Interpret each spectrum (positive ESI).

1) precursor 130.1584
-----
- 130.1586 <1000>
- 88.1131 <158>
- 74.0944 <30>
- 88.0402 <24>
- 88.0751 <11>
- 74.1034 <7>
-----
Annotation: Composition C8H20N+; not identified further. Observed at 80 s.
Peaks: 130.1586 = precursor; 88.1131 = C5H14N+ (loss of C3H6)

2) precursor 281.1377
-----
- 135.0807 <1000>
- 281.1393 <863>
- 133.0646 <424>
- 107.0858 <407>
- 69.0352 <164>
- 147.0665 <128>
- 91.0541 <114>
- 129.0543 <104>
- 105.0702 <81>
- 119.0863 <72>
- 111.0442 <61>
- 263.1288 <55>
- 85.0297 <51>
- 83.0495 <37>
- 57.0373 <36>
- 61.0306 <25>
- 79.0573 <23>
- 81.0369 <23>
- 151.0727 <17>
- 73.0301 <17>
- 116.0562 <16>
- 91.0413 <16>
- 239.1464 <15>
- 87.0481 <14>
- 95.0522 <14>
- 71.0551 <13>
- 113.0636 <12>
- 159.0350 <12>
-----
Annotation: Composition C15H21O5+; not identified further. Observed at 42 s.
Peaks: 281.1393 = precursor; 263.1288 = C15H19O4+ (loss of H2O); 135.0807 = C9H11O+; 133.0646 = C9H9O+; 129.0543 = C6H9O3+; 119.0863 = C9H11+; 111.0442 = C6H7O2+; 107.0858 = C8H11+; 105.0702 = C8H9+; 91.0541 = C7H7+

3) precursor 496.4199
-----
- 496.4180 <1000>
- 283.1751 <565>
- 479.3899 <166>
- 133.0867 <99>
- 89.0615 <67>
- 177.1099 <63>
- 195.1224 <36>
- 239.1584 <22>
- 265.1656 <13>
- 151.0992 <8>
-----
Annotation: Likely formula C26H54O7 ([M+NH4]+, ion C26H58NO7+). Observed at 145 s.
Peaks: 496.4180 = precursor; 283.1751 = C12H27O7+; 195.1224 = C8H19O5+
Structure candidates for C26H54O7 [M+NH4]+, most likely first: 3,6,9,12,15,18-Hexaoxadotriacontan-1-ol, CCCCCCCCCCCCCCOCCOCCOCCOCCOCCOCCO: 30%; CCCCCCCCCCCCC(C)OCCOCCOCCOCCOCCOCCO (in silico): 7%; something else: 63%

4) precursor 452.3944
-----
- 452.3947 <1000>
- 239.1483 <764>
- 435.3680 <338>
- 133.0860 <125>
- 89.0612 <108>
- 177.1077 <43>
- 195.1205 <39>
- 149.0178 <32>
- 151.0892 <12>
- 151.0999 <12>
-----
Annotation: Likely formula C24H50O6 ([M+NH4]+, ion C24H54NO6+). Class: Organooxygen compounds. Observed at 147 s.
Peaks: 452.3947 = precursor; 435.3680 = C24H51O6+ (loss of NH3); 239.1483 = C10H23O6+
Structure candidates for C24H50O6 [M+NH4]+, most likely first: CCCCCCCCCCCCCCOCCOCCOCCOCCOCCO: 43%; CCCCCCCCCCCCC(C)OCCOCCOCCOCCOCCO (in silico): 5%; something else: 52%

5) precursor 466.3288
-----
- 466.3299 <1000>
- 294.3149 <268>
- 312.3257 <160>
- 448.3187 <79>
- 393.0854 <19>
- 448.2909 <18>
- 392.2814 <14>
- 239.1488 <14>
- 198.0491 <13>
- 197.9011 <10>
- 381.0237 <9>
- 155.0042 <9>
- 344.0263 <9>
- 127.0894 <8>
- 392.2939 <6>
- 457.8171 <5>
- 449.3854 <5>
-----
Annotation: Likely formula C23H48NO6P ([M+H]+, ion C23H49NO6P+). Observed at 171 s.
Peaks: 466.3299 = precursor; 448.3187 = C23H47NO5P+ (loss of H2O); 312.3257 = C20H42NO+; 294.3149 = C20H40N+

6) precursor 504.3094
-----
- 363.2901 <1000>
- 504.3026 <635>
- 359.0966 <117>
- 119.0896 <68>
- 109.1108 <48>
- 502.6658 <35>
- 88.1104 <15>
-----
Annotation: lysophosphatidylethanolamine; LPE 20:3; C25H46NO7P; [M+H]+. Observed at 88 s.
Peaks: 363.2901 = C23H39O3+

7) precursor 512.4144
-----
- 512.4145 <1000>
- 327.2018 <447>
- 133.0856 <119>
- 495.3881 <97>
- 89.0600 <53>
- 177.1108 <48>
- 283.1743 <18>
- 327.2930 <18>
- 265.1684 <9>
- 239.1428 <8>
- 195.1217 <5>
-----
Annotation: Likely formula C26H54O8 ([M+NH4]+, ion C26H58NO8+). Observed at 94 s.
Peaks: 512.4145 = precursor; 495.3881 = C26H55O8+ (loss of NH3); 327.2018 = C14H31O8+; 133.0856 = C6H13O3+; 89.0600 = C4H9O2+
Structure candidates for C26H54O8 [M+NH4]+, most likely first: Dodecylheptaglycol, CCCCCCCCCCCCOCCOCCOCCOCCOCCOCCOCCO: 18%; CCCCCCCCCCC(C)OCCOCCOCCOCCOCCOCCOCCO (in silico): 7%; CCCCCCCC(CCCC)OCCOCCOCCOCCOCCOCCOCCO: 6%; something else: 69%

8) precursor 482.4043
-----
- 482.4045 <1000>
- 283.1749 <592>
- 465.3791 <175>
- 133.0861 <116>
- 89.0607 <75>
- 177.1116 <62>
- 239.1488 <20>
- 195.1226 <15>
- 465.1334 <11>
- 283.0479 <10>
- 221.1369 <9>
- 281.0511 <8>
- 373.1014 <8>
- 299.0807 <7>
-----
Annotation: Likely formula C25H52O7 ([M+NH4]+, ion C25H56NO7+). Observed at 117 s.
Peaks: 482.4045 = precursor; 465.3791 = C25H53O7+ (loss of NH3); 283.1749 = C12H27O7+
Structure candidates for C25H52O7 [M+NH4]+, most likely first: CCCCCCCCCCCCCOCCOCCOCCOCCOCCOCCO: 22%; CCCCCCCCCCCC(C)OCCOCCOCCOCCOCCOCCO (in silico): 10%; something else: 68%

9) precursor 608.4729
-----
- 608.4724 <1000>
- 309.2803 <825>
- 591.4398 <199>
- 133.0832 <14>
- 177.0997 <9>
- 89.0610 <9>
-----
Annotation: Likely formula C32H62O9 ([M+NH4]+, ion C32H66NO9+). Observed at 176 s.
Peaks: 608.4724 = precursor; 309.2803 = C20H37O2+
Structure candidates for C32H62O9 [M+NH4]+, most likely first: CCCCCCCCC=CCCCCCCCC(=O)OCCOCCOCCOCCOCCOCCOCCO (in silico): 16%; something else: 84%

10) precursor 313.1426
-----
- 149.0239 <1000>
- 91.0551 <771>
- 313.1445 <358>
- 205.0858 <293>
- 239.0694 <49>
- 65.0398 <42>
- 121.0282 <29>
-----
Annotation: Composition C19H21O4+; not identified further. Observed at 60 s.
Peaks: 313.1445 = precursor; 239.0694 = C15H11O3+ (loss of C4H10O); 205.0858 = C12H13O3+; 149.0239 = C8H5O3+; 91.0551 = C7H7+

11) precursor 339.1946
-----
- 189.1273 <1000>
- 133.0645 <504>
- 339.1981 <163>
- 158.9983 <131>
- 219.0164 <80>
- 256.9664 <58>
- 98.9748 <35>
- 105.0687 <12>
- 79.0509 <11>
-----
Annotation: Composition C22H27O3+; not identified further. Observed at 91 s.
Peaks: 339.1981 = precursor; 189.1273 = C13H17O+; 133.0645 = C9H9O+

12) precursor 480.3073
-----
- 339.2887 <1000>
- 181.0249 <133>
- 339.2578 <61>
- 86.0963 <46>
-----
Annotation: Composition C23H47NO7P+; not identified further. Class: Glycerophospholipids. Observed at 106 s.
Peaks: 339.2887 = C21H39O3+; 86.0963 = C5H12N+

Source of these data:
Sample origin: Homo sapiens
This injection: material: white adipose tissue; method: positive ion mode; treatment: vehicle control (untreated)
Study: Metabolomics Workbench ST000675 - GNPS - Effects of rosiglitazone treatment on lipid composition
